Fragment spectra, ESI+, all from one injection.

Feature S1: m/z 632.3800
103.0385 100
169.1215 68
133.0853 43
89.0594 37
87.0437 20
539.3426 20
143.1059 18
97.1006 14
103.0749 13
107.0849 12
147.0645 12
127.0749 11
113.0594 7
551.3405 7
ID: Ion C28H58NO14+, likely [M+NH4]+ of C28H54O14; structure open. Estimated probability 0.97. It comes off at 394 s.

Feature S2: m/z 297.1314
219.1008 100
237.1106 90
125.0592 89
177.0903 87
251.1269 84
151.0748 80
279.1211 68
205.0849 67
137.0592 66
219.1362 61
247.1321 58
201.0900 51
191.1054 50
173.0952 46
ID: Ion C15H21O6+, likely [M+H]+ of C15H20O6; structure open. Estimated probability 0.84. It comes off at 395 s.

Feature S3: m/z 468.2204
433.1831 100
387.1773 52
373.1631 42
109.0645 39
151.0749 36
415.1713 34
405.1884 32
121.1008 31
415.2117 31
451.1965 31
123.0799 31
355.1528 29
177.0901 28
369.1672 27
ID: Ion C23H34NO9+, likely [M+NH4]+ of C23H30O9; structure open. Estimated probability 0.96. It comes off at 396 s.

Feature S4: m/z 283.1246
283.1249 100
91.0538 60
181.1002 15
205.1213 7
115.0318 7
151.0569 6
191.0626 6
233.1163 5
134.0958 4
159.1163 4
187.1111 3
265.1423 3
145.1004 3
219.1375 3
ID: The ion is C17H19N2S+. Likely class: Benzene and substituted derivatives. Estimated probability 0.98. It comes off at 397 s.

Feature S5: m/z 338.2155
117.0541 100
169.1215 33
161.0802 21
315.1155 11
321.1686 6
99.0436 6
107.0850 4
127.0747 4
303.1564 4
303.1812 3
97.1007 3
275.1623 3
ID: Ion C15H32NO7+, likely [M+NH4]+ of C15H28O7; structure open. Estimated probability 0.96. It comes off at 399 s.

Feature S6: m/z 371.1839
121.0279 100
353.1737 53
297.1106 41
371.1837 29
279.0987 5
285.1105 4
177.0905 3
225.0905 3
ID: The ion is C22H27O5+. Estimated probability 1.00. It comes off at 401 s.

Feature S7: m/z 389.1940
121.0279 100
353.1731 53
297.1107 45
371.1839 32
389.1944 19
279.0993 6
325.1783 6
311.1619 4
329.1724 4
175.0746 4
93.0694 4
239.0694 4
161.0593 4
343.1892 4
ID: The ion is C22H29O6+. Estimated probability 0.99. It comes off at 401 s.

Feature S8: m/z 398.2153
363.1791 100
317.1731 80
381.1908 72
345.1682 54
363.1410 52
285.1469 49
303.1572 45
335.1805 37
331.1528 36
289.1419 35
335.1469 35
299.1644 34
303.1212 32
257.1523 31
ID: Ion C20H32NO7+, likely [M+NH4]+ of C20H28O7; structure open. Estimated probability 0.97. It comes off at 407 s.

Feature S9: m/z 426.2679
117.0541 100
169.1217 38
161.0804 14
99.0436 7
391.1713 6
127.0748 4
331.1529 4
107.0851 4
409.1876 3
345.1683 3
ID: Ion C19H40NO9+, likely [M+NH4]+ of C19H36O9; structure open. Estimated probability 0.93. It comes off at 411 s.

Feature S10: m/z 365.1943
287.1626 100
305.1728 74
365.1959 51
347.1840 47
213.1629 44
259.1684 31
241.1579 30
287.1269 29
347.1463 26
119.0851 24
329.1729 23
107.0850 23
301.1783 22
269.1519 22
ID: Ion C20H29O6+, likely [M+H]+ of C20H28O6; structure open. Estimated probability 0.84. It comes off at 413 s.

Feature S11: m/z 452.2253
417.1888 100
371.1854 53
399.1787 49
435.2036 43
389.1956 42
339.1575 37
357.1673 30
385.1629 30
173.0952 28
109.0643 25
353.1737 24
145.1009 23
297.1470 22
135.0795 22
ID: Ion C23H34NO8+, likely [M+NH4]+ of C23H30O8; structure open. Estimated probability 0.94. It comes off at 413 s.

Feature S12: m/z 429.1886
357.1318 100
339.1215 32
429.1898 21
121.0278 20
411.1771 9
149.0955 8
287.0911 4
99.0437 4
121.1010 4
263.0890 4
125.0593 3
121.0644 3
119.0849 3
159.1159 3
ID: The ion is C24H29O7+. Estimated probability 0.96. It comes off at 422 s.

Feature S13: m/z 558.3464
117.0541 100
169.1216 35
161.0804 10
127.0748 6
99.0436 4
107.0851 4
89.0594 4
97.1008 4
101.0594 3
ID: Ion C25H52NO12+, likely [M+NH4]+ of C25H48O12; structure open. Estimated probability 0.98. It comes off at 426 s.

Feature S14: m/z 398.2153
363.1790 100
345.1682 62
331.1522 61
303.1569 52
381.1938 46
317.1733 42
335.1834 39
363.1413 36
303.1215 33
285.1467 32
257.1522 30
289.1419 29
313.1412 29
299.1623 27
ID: Ion C20H32NO7+, likely [M+NH4]+ of C20H28O7; structure open. Estimated probability 0.95. It comes off at 427 s.

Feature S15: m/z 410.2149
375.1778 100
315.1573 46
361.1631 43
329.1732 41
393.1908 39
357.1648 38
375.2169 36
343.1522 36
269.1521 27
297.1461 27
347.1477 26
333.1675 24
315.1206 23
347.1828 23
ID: Ion C21H32NO7+, likely [M+NH4]+ of C21H28O7; structure open. Estimated probability 0.94. It comes off at 432 s.

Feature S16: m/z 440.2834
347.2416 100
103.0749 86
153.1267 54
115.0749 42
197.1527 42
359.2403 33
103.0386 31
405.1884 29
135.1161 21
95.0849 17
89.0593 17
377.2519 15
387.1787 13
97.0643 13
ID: Ion C20H42NO9+, likely [M+NH4]+ of C20H38O9; structure open. Estimated probability 0.91. It comes off at 434 s.

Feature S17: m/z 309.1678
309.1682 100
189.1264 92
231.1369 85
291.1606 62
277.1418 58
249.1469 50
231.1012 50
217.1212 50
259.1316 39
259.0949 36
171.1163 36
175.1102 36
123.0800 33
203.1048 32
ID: The ion is C17H25O5+. Estimated probability 1.00. It comes off at 437 s.

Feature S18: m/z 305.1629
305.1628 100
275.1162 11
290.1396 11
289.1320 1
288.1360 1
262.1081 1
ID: Ion C20H21N2O+, likely [M+H]+ of C20H20N2O; structure open. Estimated probability 0.77. It comes off at 441 s.
Ranked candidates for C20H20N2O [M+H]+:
- Cc1coc2c3ccc4c(c3c3[nH]cnc3c12)CCCC4(C)C, p=0.12
- not listed, p=0.88

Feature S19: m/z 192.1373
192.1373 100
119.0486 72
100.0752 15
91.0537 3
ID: DEET, CCN(CC)C(=O)c1cccc(C)c1 or a close isomer (C12H17NO, [M+H]+). Estimated probability 0.94. It comes off at 441 s.
Ranked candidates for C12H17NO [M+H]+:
- DEET, CCN(CC)C(=O)c1cccc(C)c1, p=0.47
- not listed, p=0.53

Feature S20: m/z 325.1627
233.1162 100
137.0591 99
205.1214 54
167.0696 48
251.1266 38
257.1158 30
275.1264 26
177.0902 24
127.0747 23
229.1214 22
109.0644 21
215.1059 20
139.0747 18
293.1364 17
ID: Ion C17H25O6+, likely [M+H]+ of C17H24O6; structure open. Estimated probability 0.86. It comes off at 443 s.

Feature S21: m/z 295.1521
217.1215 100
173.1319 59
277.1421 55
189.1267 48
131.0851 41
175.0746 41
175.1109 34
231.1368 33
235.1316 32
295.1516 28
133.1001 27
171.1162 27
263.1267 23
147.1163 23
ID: Ion C16H23O5+, likely [M+H]+ of C16H22O5; structure open. Estimated probability 0.88. It comes off at 443 s.

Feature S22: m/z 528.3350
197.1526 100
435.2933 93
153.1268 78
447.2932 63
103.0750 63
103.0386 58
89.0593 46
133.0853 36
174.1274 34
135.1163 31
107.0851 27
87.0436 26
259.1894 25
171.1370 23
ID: The ion is C24H50NO11+. Estimated probability 1.00. It comes off at 444 s.

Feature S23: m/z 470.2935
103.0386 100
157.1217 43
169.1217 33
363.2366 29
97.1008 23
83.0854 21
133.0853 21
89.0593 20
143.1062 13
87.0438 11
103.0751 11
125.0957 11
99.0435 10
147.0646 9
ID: Ion C21H44NO10+, likely [M+NH4]+ of C21H40O10; structure open. Likely class: Carboxylic acids and derivatives. Estimated probability 0.93. It comes off at 447 s.

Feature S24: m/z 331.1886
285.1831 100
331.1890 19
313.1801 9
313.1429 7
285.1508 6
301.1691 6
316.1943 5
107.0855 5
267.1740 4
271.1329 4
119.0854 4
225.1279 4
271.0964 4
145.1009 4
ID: The ion is C20H27O4+. Estimated probability 1.00. It comes off at 450 s.
Ranked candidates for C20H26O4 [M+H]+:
- Carnosol, CC(C)c1cc2c(c(O)c1O)C13CCCC(C)(C)C1CC2OC3=O, p=0.19
- not listed, p=0.81

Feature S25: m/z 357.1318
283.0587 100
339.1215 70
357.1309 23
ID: The ion is C20H21O6+. Estimated probability 0.99. It comes off at 451 s.

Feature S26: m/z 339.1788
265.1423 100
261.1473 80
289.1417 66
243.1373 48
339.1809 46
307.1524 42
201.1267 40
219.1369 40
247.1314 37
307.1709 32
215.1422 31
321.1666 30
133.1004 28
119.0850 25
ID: Ion C18H27O6+, likely [M+H]+ of C18H26O6; structure open. Estimated probability 0.94. It comes off at 453 s.

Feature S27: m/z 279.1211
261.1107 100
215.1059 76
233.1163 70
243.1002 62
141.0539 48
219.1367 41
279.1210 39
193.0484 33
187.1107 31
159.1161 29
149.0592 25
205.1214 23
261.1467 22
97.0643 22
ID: The ion is C15H19O5+. Estimated probability 1.00. It comes off at 456 s.

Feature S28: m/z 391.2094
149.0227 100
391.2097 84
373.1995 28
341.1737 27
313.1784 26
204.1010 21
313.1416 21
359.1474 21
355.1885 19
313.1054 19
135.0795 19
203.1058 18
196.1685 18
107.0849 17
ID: The ion is C22H31O6+. Estimated probability 1.00. It comes off at 462 s.

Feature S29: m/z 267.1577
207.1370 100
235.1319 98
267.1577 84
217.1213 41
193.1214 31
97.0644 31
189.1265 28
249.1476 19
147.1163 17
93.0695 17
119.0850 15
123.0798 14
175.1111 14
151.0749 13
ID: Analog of Methyl jasmonate (CCC=CCC1C(=O)CCC1CC(=O)OC); mass difference +42.0106, +C2H2O. Formula C15H22O4, [M+H]+. The scaffold is a hypothesis. It comes off at 464 s.

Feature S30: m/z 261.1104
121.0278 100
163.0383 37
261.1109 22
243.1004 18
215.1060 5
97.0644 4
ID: The ion is C15H17O4+. Estimated probability 0.98. It comes off at 465 s.

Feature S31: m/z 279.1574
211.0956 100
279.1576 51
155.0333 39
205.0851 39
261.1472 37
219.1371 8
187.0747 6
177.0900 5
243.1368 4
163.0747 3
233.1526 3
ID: The ion is C16H23O4+. Estimated probability 1.00. It comes off at 467 s.

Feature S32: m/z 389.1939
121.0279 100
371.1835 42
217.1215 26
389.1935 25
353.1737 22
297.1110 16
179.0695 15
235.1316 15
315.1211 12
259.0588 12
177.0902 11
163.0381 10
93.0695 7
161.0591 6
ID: The ion is C22H29O6+. Estimated probability 0.99. It comes off at 472 s.

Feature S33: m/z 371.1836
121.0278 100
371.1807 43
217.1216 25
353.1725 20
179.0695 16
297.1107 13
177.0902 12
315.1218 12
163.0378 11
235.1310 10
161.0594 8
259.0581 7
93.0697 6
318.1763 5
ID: The ion is C22H27O5+. Estimated probability 0.99. May be an in-source fragment of S32. It comes off at 473 s.

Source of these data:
Source given for the study: environmental samples
Acquired on: Q Exactive
Study design: Non-targeted LC-MS/MS of dissolved organic matter extracted from Amazon rain-forest soil water. Samples appear to be taken at several sites, replicate plots and depths or times, alongside blanks and QC runs.
Material: soil dissolved organic matter
Method: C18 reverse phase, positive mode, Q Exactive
Extract: solid phase extraction (PPL), methanol
Study: Soil DOM
